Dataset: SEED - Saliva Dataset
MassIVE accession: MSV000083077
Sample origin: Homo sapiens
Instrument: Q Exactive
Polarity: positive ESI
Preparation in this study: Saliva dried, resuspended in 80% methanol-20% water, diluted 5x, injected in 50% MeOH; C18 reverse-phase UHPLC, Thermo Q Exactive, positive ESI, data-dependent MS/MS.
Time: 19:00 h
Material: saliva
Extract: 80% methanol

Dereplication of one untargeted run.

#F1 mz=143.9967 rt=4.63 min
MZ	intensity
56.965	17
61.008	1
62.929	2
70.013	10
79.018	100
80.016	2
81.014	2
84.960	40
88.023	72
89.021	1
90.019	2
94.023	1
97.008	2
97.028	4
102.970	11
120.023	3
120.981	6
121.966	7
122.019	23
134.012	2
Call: No annotation.

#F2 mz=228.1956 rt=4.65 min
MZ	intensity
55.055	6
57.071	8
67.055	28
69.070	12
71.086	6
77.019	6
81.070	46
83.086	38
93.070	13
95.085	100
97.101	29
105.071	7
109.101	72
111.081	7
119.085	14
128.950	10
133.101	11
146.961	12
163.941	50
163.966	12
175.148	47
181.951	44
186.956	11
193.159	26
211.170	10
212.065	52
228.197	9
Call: Composition C13H26NO2+; not identified further. (p = 1.00).
Fragment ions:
  55.055: C4H7+
  57.071: C4H9+
  67.055: C5H7+
  69.070: C5H9+
  71.086: C5H11+
  81.070: C6H9+
  83.086: C6H11+
  93.070: C7H9+
  95.085: C7H11+
  97.101: C7H13+
  105.071: C8H9+
  109.101: C8H13+
  111.081: C7H11O+
  119.085: C9H11+
  133.101: C10H13+ loss of C3H13NO2
  175.148: C13H19+ loss of 2 H2O + NH3
  193.159: C13H21O+ loss of H2O + NH3
  211.170: C13H23O2+ loss of NH3
  228.197: C13H26NO2+ (precursor)

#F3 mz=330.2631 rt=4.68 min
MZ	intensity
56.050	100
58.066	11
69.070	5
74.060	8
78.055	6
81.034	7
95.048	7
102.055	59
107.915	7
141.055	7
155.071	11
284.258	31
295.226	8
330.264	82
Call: C18H36NO4+; most likely C18H35NO4 as [M+H]+. No structure assigned. (p = 0.79).
Fragment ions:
  56.050: C3H6N+
  58.066: C3H8N+
  69.070: C5H9+
  74.060: C3H8NO+
  78.055: C2H8NO2+
  81.034: C5H5O+
  95.048: C6H7O+
  102.055: C4H8NO2+
  141.055: C7H9O3+
  155.071: C8H11O3+
  284.258: C17H34NO2+ loss of CH2O2
  295.226: C18H31O3+ loss of H2O + NH3
  330.264: C18H36NO4+ (precursor)
Structure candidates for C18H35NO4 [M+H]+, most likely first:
  CCCCCCCCCCCCCC(=O)OC(C)C(N)C(=O)O (in silico): 0.04
  3-[2-carboxyethyl(dodecyl)amino]propanoic acid, CCCCCCCCCCCCN(CCC(=O)O)CCC(=O)O: 0.04
  Thr-C14:0, CCCCCCCCCCCCCC(=O)NC(C(=O)O)C(C)O: 0.04
  not listed: 0.88
